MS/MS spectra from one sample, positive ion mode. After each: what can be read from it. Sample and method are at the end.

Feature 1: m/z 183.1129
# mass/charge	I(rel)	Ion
183.1130	100	C9H15N2O2+ precursor
83.0610	71	C4H7N2+
126.0425	15	C5H6N2O2+•
108.0321	11	C5H4N2O+•
109.0400	8	C5H5N2O+
70.0658	8	C4H8N+
141.0657	5	C6H9N2O2+
137.0711	4	C7H9N2O+
155.1181	3
113.0350	2
165.0663	2
123.0806	2
109.1015	2
95.0609	2
-> C9H15N2O2+; most likely C9H14N2O2 as [M+H]+. No structure assigned. Elutes at 303 s.

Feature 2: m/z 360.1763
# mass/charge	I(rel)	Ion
70.0658	100	C4H8N+
259.1289	49	C11H19N2O5+
171.1129	22	C8H15N2O2+
360.1773	21	C15H26N3O7+ precursor
162.0760	19	C6H12NO4+
199.1074	14	C9H15N2O3+
144.0655	11	C6H10NO3+
74.0607	10	C3H8NO+
84.0450	8	C4H6NO+
153.1025	5	C8H13N2O+
84.0814	5	C5H10N+
116.0707	4	C5H10NO2+
102.0554	3
127.0868	3
-> C15H26N3O7+; most likely C15H25N3O7 as [M+H]+. No structure assigned. Elutes at 303 s.

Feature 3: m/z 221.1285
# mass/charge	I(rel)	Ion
175.0866	100	C10H11N2O+
221.1283	88	C12H17N2O2+ precursor
158.0601	62	C10H8NO+
130.0653	32	C9H8N+
126.0552	23	C6H8NO2+
108.0448	21	C6H6NO+
132.0446	17	C8H6NO+
157.0760	16	C10H9N2+
125.0711	15	C6H9N2O+
97.0652	8	C6H9O+
123.0442	7	C7H7O2+
95.0496	5	C6H7O+
141.0547	4
98.9847	4
-> C12H17N2O2+; most likely C12H16N2O2 as [M+H]+. No structure assigned. Elutes at 303 s.

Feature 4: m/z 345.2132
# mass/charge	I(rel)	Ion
161.0921	100	C6H13N2O3+
144.0656	92	C6H10NO3+
86.0970	59	C5H12N+
84.0814	40	C5H10N+
129.1024	38	C6H13N2O+
84.0450	36	C4H6NO+
345.2150	34	C15H29N4O5+ precursor
232.1291	29	C9H18N3O4+
130.0864	13	C6H12NO2+
215.1026	13	C9H15N2O4+
157.1335	11	C8H17N2O+
181.0971	10	C9H13N2O2+
198.0766	9	C9H12NO4+
147.1128	9	C6H15N2O2+
-> C15H29N4O5+; most likely C15H28N4O5 as [M+H]+. No structure assigned. Elutes at 304 s.

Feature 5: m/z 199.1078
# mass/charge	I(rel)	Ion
163.0865	100	C9H11N2O+
199.1077	79	C9H15N2O3+ precursor
121.0762	63	C7H9N2+
135.0917	55	C8H11N2+
181.0971	54	C9H13N2O2+
109.0764	16	C6H9N2+
133.0761	15	C8H9N2+
137.0710	14	C7H9N2O+
125.0710	12	C6H9N2O+
145.0760	10	C9H9N2+
153.1022	10	C8H13N2O+
70.0658	8	C4H8N+
151.0866	7	C8H11N2O+
108.0685	3
-> C9H15N2O3+; most likely C9H14N2O3 as [M+H]+. No structure assigned. Class: Diazines. Elutes at 306 s.
Chance of each structure for C9H14N2O3 [M+H]+: 2-Methyl-3-(2',3',4'-trihydroxybutyl)pyrazine, Cc1nccnc1CC(O)C(O)CO, p=26%; 4-(6-methylpyrazin-2-yl)butane-1,2,3-triol, Cc1cncc(CC(O)C(O)CO)n1, p=22%; not listed, p=52%

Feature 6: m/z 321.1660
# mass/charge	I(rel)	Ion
138.0551	100	C7H8NO2+
276.1078	38	C11H18NO7+
186.0762	30	C8H12NO4+
168.0657	25	C8H10NO3+
144.0656	19	C6H10NO3+
126.0553	15	C6H8NO2+
98.0604	6	C5H8NO+
96.0449	6	C5H6NO+
84.0450	4	C4H6NO+
109.0287	3
84.0814	2
227.0496	2
97.0290	2
166.0861	2
-> Composition C13H25N2O7+; not identified further. Class: Organooxygen compounds. Elutes at 307 s.

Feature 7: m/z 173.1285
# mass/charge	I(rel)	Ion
114.0917	100	C6H12NO+
131.1180	41	C6H15N2O+
86.0970	30	C5H12N+
173.1284	27	C8H17N2O2+ precursor
72.0815	21	C4H10N+
116.0708	12	C5H10NO2+
145.0760	10
127.1231	9
130.0653	7
70.0658	6	C4H8N+
113.1076	4	C6H13N2+
149.9404	4
72.0450	4	C3H6NO+
132.1019	3	C6H14NO2+
-> C8H16N2O2, [M+H]+: N-(4-acetamidobutyl)acetamide or an isomer (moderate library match). CC(=O)NCCCCNC(C)=O. (Organic acids and derivatives > Carboxylic acids and derivatives). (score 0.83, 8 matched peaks). Elutes at 307 s.

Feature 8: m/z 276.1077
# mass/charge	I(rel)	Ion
138.0550	100	C7H8NO2+
144.0655	21	C6H10NO3+
126.0551	19	C6H8NO2+
168.0655	15	C8H10NO3+
96.0448	11	C5H6NO+
186.0761	10	C8H12NO4+
91.0547	10	C7H7+
259.1440	9
98.0605	8	C5H8NO+
84.0450	6	C4H6NO+
120.0810	4
109.0288	4
84.0813	3
175.0867	3
-> Composition C11H18NO7+; not identified further. Class: Organooxygen compounds. Elutes at 307 s.

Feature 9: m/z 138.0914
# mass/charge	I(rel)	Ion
138.0914	100	C8H12NO+ precursor
121.0651	82	C8H9O+
95.0860	34	C7H11+
93.0704	29	C7H9+
96.0449	22	C5H6NO+
79.0549	14	C6H7+
91.0548	8	C7H7+
120.0448	8
110.0605	7	C6H8NO+
103.0547	7	C8H7+
96.0812	6	C6H10N+
95.0497	6	C6H7O+
82.0658	4	C5H8N+
128.9507	3
-> Composition C8H12NO+; not identified further. Elutes at 308 s.

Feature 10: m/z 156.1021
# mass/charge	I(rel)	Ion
138.0914	100	C8H12NO+
121.0651	59	C8H9O+
95.0861	27	C7H11+
156.1020	19	C8H14NO2+ precursor
93.0704	16	C7H9+
110.0605	14	C6H8NO+
86.0971	9	C5H12N+
96.0814	8	C6H10N+
114.0553	7	C5H8NO2+
138.0552	6
82.0658	5	C5H8N+
79.0547	5	C6H7+
84.0450	4	C4H6NO+
128.0708	4	C6H10NO2+
-> Composition C8H14NO2+; not identified further. Elutes at 310 s.

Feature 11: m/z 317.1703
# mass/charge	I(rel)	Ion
218.1024	100	C9H16NO5+
122.0603	29	C7H8NO+
72.0815	27	C4H10N+
140.0708	26	C7H10NO2+
158.0814	23	C7H12NO3+
299.1602	15	C14H23N2O5+
228.0869	13	C10H14NO5+
70.0658	11	C4H8N+
84.0813	7	C5H10N+
96.0814	6	C6H10N+
176.0918	5	C7H14NO4+
114.0914	5	C6H12NO+
218.1322	5
98.0607	4	C5H8NO+
-> Best ion formula, uncertain: C14H25N2O6+. Elutes at 311 s.

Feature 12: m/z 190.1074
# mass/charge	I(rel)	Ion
144.1019	100	C7H14NO2+
85.0654	90	C5H9O+
102.0917	84	C5H12NO+
84.0814	56	C5H10N+
148.0968	28	C6H14NO3+
190.1075	5	C8H16NO4+ precursor
112.0760	2
126.0915	2
131.0703	2
95.0496	1
130.0866	1
-> Composition C8H16NO4+; not identified further. Elutes at 311 s.

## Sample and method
Species: Streptomyces cattleya
MS platform: Q Exactive
Study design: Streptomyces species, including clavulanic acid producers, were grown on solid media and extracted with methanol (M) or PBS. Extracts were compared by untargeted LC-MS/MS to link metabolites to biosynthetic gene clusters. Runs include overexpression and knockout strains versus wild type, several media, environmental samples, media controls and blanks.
Genotype: wild type
Extract: PBS
Medium: R5A
Dataset: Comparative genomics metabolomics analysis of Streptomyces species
